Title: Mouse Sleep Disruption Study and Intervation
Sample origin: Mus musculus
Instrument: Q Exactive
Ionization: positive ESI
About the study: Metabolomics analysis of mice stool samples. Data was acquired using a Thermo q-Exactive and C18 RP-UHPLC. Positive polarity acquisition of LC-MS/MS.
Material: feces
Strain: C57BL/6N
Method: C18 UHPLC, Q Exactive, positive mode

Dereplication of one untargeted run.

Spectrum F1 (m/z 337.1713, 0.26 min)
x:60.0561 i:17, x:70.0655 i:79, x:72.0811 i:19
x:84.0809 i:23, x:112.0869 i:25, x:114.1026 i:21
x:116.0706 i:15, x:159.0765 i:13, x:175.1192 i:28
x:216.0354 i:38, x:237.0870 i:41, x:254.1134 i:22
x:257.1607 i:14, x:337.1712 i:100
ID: Likely formula C12H24N4O7 ([M+H]+, ion C12H25N4O7+).
Fragment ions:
  337.1712 C12H25N4O7+ (precursor)
  257.1607 C11H21N4O3+ loss of CH4O4
  254.1134 C11H16N3O4+ loss of CH9NO3
  237.0870 C11H13N2O4+
  175.1192 C6H15N4O2+
  159.0765 C6H11N2O3+
  116.0706 C5H10NO2+
  114.1026 C5H12N3+
  112.0869 C5H10N3+
  84.0809 C5H10N+
  72.0811 C4H10N+
  70.0655 C4H8N+

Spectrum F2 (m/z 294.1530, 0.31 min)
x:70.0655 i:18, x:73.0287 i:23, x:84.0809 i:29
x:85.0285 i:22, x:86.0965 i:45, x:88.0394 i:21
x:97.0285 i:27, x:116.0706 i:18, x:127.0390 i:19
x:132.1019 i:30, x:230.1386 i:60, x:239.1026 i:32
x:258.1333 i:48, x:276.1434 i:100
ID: Best ion formula, uncertain: C12H24NO7+.
Fragment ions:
  276.1434 C12H22NO6+ loss of H2O
  258.1333 C12H20NO5+ loss of 2 H2O
  230.1386 C11H20NO4+ loss of CH2O2 + H2O
  132.1019 C6H14NO2+
  127.0390 C6H7O3+
  116.0706 C5H10NO2+
  97.0285 C5H5O2+
  88.0394 C3H6NO2+
  86.0965 C5H12N+
  85.0285 C4H5O2+
  84.0809 C5H10N+
  73.0287 C3H5O2+
  70.0655 C4H8N+

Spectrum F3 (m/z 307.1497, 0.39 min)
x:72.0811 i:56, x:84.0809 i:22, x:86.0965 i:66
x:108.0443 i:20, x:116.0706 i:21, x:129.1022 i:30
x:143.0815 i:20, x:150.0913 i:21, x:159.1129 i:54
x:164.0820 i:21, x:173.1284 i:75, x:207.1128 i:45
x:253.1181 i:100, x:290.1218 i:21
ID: Likely formula C12H22N2O7 ([M+H]+, ion C12H23N2O7+).
Fragment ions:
  290.1218 C12H20NO7+ loss of NH3
  253.1181 C12H17N2O4+ loss of 3 H2O
  207.1128 C11H15N2O2+
  173.1284 C8H17N2O2+
  159.1129 C7H15N2O2+
  150.0913 C9H12NO+
  143.0815 C6H11N2O2+
  116.0706 C5H10NO2+
  108.0443 C6H6NO+
  86.0965 C5H12N+
  84.0809 C5H10N+
  72.0811 C4H10N+

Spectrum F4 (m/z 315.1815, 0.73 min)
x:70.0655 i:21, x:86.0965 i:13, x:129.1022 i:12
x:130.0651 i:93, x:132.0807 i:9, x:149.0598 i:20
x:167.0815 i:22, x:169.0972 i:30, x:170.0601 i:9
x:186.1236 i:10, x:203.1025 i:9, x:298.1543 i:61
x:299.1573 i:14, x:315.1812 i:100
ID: Likely formula C17H22N4O2 ([M+H]+, ion C17H23N4O2+).
Fragment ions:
  315.1812 C17H23N4O2+ (precursor)
  298.1543 C17H20N3O2+ loss of NH3
  186.1236 C8H16N3O2+
  170.0601 C11H8NO+
  169.0972 C8H13N2O2+
  167.0815 C8H11N2O2+
  149.0598 C9H9O2+
  132.0807 C9H10N+
  130.0651 C9H8N+
  86.0965 C5H12N+
  70.0655 C4H8N+

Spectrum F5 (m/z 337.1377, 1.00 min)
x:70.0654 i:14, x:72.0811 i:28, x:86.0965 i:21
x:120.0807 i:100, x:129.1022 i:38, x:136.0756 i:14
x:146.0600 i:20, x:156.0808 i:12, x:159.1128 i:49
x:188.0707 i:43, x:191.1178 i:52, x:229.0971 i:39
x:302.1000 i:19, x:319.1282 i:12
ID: The ion is C14H22N2NaO6+. Another ion of the same compound would help confirm this.
Fragment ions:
  319.1282 C14H20N2NaO5+ loss of H2O
  229.0971 C13H13N2O2+
  191.1178 C11H15N2O+
  188.0707 C11H10NO2+
  159.1128 C7H15N2O2+
  156.0808 C11H10N+
  146.0600 C9H8NO+
  136.0756 C8H10NO+
  86.0965 C5H12N+
  72.0811 C4H10N+
  70.0654 C4H8N+

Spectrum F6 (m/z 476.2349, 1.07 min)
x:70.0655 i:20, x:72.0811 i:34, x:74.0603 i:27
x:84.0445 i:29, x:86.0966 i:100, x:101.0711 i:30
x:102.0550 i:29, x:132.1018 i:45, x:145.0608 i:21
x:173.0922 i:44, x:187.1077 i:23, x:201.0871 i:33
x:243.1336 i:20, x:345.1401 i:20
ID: Likely formula C19H33N5O9 ([M+H]+, ion C19H34N5O9+). Class: Polypeptides.
Fragment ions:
  345.1401 C13H21N4O7+
  243.1336 C11H19N2O4+
  201.0871 C8H13N2O4+
  187.1077 C8H15N2O3+
  173.0922 C7H13N2O3+
  145.0608 C5H9N2O3+
  132.1018 C6H14NO2+
  102.0550 C4H8NO2+
  101.0711 C4H9N2O+
  86.0966 C5H12N+
  84.0445 C4H6NO+
  74.0603 C3H8NO+
  72.0811 C4H10N+
  70.0655 C4H8N+

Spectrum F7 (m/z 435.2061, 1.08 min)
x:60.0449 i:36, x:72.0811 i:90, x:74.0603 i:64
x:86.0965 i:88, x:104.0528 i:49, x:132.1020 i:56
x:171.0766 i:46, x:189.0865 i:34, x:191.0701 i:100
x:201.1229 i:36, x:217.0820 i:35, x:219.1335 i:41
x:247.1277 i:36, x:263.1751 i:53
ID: Likely formula C17H30N4O9 ([M+H]+, ion C17H31N4O9+).
Fragment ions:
  263.1751 C15H23N2O2+
  247.1277 C10H19N2O5+
  219.1335 C9H19N2O4+
  217.0820 C8H13N2O5+
  201.1229 C9H17N2O3+
  191.0701 C11H11O3+
  189.0865 C7H13N2O4+
  171.0766 C7H11N2O3+
  132.1020 C6H14NO2+
  86.0965 C5H12N+
  74.0603 C3H8NO+
  72.0811 C4H10N+
  60.0449 C2H6NO+

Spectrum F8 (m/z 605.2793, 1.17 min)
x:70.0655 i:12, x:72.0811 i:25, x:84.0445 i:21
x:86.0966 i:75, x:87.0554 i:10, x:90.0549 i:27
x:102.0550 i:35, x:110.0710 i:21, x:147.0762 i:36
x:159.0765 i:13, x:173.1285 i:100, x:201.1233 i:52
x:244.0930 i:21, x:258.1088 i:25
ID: Likely formula C24H40N6O12 ([M+H]+, ion C24H41N6O12+). Class: Polypeptides.
Fragment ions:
  258.1088 C10H16N3O5+
  244.0930 C9H14N3O5+
  201.1233 C9H17N2O3+
  173.1285 C8H17N2O2+
  159.0765 C6H11N2O3+
  147.0762 C5H11N2O3+
  110.0710 C5H8N3+
  102.0550 C4H8NO2+
  90.0549 C3H8NO2+
  87.0554 C3H7N2O+
  86.0966 C5H12N+
  84.0445 C4H6NO+
  72.0811 C4H10N+
  70.0655 C4H8N+
